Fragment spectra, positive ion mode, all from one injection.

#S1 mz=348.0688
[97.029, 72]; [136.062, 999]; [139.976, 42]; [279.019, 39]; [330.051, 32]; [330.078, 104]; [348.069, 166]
3'-AMP, Nc1ncnc2c1ncn2C1OC(CO)C(OP(=O)(O)O)C1O or a close isomer (C10H14N5O7P, [M+H]+). Confidence 0.92. RT = 1.0 min.
Candidates for C10H14N5O7P [M+H]+, with the chance of each: 30% 2'-Adenylic acid, Nc1ncnc2c1ncn2C1OC(CO)C(O)C1OP(=O)(O)O; 22% 3'-AMP, Nc1ncnc2c1ncn2C1OC(CO)C(OP(=O)(O)O)C1O; 3% adenosine 5'-monophosphate, Nc1ncnc2c1ncn2C1OC(COP(=O)(O)O)C(O)C1O; 45% not listed
Assigned peaks: 348.069 = C10H15N5O7P+ precursor; 136.062 = C5H6N5+; 97.029 = C5H5O2+

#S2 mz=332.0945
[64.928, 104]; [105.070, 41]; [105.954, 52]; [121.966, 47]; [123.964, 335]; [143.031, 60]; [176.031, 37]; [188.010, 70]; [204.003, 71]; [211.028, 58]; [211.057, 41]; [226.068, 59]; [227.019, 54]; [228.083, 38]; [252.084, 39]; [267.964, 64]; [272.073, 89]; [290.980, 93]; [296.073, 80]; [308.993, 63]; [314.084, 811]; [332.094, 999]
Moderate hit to N-acetylneuraminate, CC(=O)NC1C(O)CC(O)(C(=O)O)OC1C(O)C(O)CO; C11H19NO9 as [M+Na]+. The formula is firmer than the structure. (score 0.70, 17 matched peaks). RT = 0.9 min.
Assigned peaks: 332.094 = C11H19NNaO9+ precursor; 314.084 = C11H17NNaO8+; 272.073 = C9H15NNaO7+; 252.084 = C10H15NNaO5+; 226.068 = C8H13NNaO5+; 211.057 = C8H12NaO5+; 143.031 = C4H8NaO4+

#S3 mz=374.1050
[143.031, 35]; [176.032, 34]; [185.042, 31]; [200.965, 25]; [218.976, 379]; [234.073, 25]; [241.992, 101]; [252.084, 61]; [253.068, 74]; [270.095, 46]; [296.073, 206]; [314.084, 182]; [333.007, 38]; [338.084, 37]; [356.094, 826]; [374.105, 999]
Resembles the [M+Na]+ spectrum of N-acetylneuraminate (CC(=O)NC1C(O)CC(O)(C(=O)O)OC1C(O)C(O)CO, m/z 332.0952); the precursor differs by +C2H2O. 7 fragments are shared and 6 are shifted. So [M+Na]+ of C13H21NO10. The scaffold is a hypothesis. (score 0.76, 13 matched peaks). RT = 0.9 min.
Assigned peaks: 374.105 = C13H21NNaO10+ precursor; 356.094 = C13H19NNaO9+; 314.084 = C11H17NNaO8+; 296.073 = C11H15NNaO7+; 270.095 = C10H17NNaO6+; 253.068 = C10H14NaO6+; 252.084 = C10H15NNaO5+; 234.073 = C10H13NNaO4+; 185.042 = C6H10NaO5+; 176.032 = C7H7NNaO3+; 143.031 = C4H8NaO4+

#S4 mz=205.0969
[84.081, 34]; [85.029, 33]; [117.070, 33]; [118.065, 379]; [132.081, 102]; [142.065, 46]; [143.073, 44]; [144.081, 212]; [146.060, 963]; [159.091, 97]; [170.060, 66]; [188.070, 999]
Neutral formula C11H12N2O2 ([M+H]+); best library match Tryptophan, SMILES NC(Cc1c[nH]c2ccccc12)C(=O)O. No standard was run, so an isomer is possible. RT = 0.9 min.
Assigned peaks: 188.070 = C11H10NO2+; 170.060 = C11H8NO+; 159.091 = C10H11N2+ tryptophan immonium; 146.060 = C9H8NO+; 144.081 = C10H10N+; 142.065 = C10H8N+; 132.081 = C9H10N+ (piece *Cc1c[nH]c2ccccc12); 118.065 = C8H8N+ (piece *c1c[nH]c2ccccc12); 117.070 = C9H9+

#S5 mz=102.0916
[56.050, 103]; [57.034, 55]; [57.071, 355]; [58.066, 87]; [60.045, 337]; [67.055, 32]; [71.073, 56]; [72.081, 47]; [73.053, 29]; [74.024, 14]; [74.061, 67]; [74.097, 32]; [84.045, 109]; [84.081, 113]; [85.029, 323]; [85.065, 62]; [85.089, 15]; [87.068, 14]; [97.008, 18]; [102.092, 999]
Ion formula C5H12NO+; adduct and structure open. Confidence 1.00. RT = 1.1 min.
Assigned peaks: 102.092 = C5H12NO+ precursor; 85.065 = C5H9O+; 84.081 = C5H10N+; 74.097 = C4H12N+; 74.061 = C3H8NO+; 72.081 = C4H10N+; 67.055 = C5H7+; 60.045 = C2H6NO+; 58.066 = C3H8N+; 57.071 = C4H9+; 57.034 = C3H5O+; 56.050 = C3H6N+

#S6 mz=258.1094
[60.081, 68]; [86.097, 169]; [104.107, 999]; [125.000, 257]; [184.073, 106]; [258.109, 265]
C8H21NO6P, seen as [M]+. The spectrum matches Glycero-3-phosphocholine, C[N+](C)(C)CCOP(=O)(O)OCC(O)CO (MSI level 2). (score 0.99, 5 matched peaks). RT = 1.0 min.
Assigned peaks: 258.109 = C8H21NO6P+ precursor; 184.073 = C5H15NO4P+; 125.000 = C2H6O4P+; 104.107 = C5H14NO+; 86.097 = C5H12N+; 60.081 = C3H10N+

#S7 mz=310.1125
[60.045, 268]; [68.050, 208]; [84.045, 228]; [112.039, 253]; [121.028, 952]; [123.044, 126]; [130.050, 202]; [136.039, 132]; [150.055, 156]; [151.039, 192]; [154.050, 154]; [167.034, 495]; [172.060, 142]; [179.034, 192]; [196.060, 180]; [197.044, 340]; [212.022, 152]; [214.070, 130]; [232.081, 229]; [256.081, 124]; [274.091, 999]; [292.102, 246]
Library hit: N-acetylneuraminate; C11H19NO9; [M+H]+; CC(=O)NC1C(O)CC(O)(C(=O)O)OC1C(O)C(O)CO. Alternative with the same formula: Aceneuramic acid (CC(=O)NC(C(O)CC(=O)C(=O)O)C(O)C(O)C(O)CO). RT = 1.0 min.
Assigned peaks: 274.091 = C11H16NO7+; 232.081 = C9H14NO6+; 214.070 = C9H12NO5+; 197.044 = C9H9O5+; 196.060 = C9H10NO4+; 179.034 = C9H7O4+; 172.060 = C7H10NO4+; 167.034 = C8H7O4+; 154.050 = C7H8NO3+; 151.039 = C8H7O3+; 150.055 = C8H8NO2+; 136.039 = C7H6NO2+; 130.050 = C5H8NO3+; 123.044 = C7H7O2+; 121.028 = C7H5O2+; 112.039 = C5H6NO2+; 84.045 = C4H6NO+; 68.050 = C4H6N+; 60.045 = C2H6NO+

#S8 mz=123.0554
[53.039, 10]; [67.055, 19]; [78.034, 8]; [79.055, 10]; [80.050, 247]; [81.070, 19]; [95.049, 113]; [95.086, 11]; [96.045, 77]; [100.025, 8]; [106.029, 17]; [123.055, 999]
C6H6N2O, [M+H]+: Nicotinamide or an isomer (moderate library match). NC(=O)c1cccnc1 Ambiguous: Isonicotinamide (NC(=O)c1ccncc1) fits too. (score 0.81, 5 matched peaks). RT = 1.1 min.
Assigned peaks: 123.055 = C6H7N2O+ precursor; 106.029 = C6H4NO+; 96.045 = C5H6NO+; 80.050 = C5H6N+; 78.034 = C5H4N+; 53.039 = C4H5+

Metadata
Instrument: q-exactive plus
Run type: pooled QC
Data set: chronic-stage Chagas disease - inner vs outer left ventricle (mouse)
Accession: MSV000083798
